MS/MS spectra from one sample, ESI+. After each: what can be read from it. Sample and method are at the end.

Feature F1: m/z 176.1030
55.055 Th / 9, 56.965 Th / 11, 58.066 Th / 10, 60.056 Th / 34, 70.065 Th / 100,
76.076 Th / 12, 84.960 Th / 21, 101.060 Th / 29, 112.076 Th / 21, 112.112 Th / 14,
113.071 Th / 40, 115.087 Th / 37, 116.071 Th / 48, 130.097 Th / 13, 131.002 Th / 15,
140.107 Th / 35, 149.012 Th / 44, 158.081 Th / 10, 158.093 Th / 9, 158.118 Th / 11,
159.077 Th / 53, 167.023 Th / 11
Ion C6H14N3O3+, likely [M+H]+ of C6H13N3O3; structure open. Class: Carboxylic acids and derivatives. It comes off at 0.3 min.
Candidates for C6H13N3O3 [M+H]+, with the chance of each: Citrulline, NC(=O)NCCCC(N)C(=O)O: 26%; 5-Guanidino-2-hydroxypentanoic acid, N=C(N)NCCCC(O)C(=O)O: 9%; 5-amino-2-(carbamoylamino)pentanoic acid, NCCCC(NC(N)=O)C(=O)O: 4%; something else: 61%

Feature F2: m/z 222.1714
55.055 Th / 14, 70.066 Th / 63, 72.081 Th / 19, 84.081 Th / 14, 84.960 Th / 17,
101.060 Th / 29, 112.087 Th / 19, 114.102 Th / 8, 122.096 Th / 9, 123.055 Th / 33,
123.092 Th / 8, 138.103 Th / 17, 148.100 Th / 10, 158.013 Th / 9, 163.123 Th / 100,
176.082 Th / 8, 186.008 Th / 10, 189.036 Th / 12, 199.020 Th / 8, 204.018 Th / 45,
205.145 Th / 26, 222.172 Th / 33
Ion formula C11H20N5+; adduct and structure open. It comes off at 0.3 min.

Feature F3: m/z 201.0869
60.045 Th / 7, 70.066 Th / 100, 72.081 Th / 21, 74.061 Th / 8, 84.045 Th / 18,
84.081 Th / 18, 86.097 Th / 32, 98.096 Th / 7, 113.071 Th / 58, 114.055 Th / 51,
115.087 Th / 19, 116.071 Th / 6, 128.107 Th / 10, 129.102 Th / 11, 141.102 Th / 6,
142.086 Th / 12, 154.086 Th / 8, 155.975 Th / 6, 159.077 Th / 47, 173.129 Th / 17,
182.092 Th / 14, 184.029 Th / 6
Ion formula C8H13N2O4+; adduct and structure open. It comes off at 0.4 min.

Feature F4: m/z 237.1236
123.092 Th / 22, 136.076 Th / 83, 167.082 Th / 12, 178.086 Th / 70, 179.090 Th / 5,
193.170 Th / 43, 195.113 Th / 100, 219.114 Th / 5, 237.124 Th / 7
Best ion formula, uncertain: C12H17N2O3+. Another ion of the same compound would help confirm this. It comes off at 1.7 min.

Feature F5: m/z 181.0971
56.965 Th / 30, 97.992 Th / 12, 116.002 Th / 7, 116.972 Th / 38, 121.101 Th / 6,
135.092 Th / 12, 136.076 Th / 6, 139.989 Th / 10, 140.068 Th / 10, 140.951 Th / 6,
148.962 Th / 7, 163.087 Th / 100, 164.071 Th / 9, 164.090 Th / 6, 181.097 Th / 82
Ion formula C9H13N2O2+; adduct and structure open. It comes off at 2.6 min.

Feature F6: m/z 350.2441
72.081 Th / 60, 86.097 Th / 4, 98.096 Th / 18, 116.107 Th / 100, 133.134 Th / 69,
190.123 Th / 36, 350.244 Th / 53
Ion C19H32N3O3+, likely [M+H]+ of C19H31N3O3; structure open. Class: Carboxylic acids and derivatives. It comes off at 2.7 min.

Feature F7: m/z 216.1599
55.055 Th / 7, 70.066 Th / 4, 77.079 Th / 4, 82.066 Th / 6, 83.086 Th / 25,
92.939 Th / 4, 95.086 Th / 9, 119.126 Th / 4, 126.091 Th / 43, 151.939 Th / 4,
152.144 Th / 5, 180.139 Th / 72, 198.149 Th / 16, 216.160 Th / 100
Ion formula C11H22NO3+; adduct and structure open. It comes off at 2.7 min.

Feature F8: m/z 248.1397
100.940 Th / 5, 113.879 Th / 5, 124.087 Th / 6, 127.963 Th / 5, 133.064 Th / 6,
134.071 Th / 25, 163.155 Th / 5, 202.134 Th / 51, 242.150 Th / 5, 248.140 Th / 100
Ion C13H18N3O2+, likely [M+H]+ of C13H17N3O2; structure open. It comes off at 3.1 min.
Candidates for C13H17N3O2 [M+H]+, with the chance of each: 2-(1H-benzimidazol-2-ylamino)-3-methylpentanoic acid, CCC(C)C(Nc1nc2ccccc2[nH]1)C(=O)O: 21%; 2-(1H-benzimidazol-2-ylamino)-4-methylpentanoic acid, CC(C)CC(Nc1nc2ccccc2[nH]1)C(=O)O: 7%; something else: 72%

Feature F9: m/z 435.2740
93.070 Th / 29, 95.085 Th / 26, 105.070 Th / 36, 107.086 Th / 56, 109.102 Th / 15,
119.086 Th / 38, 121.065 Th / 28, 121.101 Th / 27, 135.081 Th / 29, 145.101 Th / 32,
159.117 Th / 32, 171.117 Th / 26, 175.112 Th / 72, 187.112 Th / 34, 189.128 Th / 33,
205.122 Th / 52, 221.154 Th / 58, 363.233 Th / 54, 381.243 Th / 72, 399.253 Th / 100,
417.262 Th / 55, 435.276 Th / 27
Ion formula C25H39O6+; adduct and structure open. It comes off at 3.8 min.

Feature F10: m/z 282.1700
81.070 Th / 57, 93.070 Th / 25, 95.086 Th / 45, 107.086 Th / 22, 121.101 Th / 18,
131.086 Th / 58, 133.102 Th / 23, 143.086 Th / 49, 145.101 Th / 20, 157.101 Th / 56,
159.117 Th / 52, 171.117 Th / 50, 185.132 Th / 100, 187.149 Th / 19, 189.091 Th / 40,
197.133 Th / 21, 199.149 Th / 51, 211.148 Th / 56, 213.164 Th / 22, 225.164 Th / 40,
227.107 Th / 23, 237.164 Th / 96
Ion C15H24NO4+, likely [M+NH4]+ of C15H20O4; structure open. It comes off at 4.0 min.

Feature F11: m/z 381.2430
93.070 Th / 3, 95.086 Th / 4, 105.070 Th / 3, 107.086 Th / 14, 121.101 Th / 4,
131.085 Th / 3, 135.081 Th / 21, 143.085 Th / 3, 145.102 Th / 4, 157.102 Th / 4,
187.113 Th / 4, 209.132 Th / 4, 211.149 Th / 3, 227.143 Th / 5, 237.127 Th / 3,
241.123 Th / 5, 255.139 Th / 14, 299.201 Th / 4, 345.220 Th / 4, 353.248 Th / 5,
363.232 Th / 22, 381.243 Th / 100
Best ion formula, uncertain: C25H33O3+. It comes off at 4.2 min.

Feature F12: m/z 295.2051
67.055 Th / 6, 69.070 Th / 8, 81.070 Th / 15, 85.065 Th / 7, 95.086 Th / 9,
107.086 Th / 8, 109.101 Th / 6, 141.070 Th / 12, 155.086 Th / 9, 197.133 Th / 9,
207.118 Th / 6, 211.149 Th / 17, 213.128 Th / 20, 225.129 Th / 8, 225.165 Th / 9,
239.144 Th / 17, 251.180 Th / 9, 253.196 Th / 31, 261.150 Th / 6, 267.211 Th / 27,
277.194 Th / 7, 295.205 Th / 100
Ion formula C21H27O+; adduct and structure open. It comes off at 4.3 min.

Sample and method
Source: Rattus norvegicus
Acquired on: Q Exactive
Preparation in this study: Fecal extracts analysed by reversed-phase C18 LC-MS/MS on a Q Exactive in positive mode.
Treatment: control diet
Material: feces
Setting: normal light-dark cycle
Project: ONR Primary - Rat - fecal
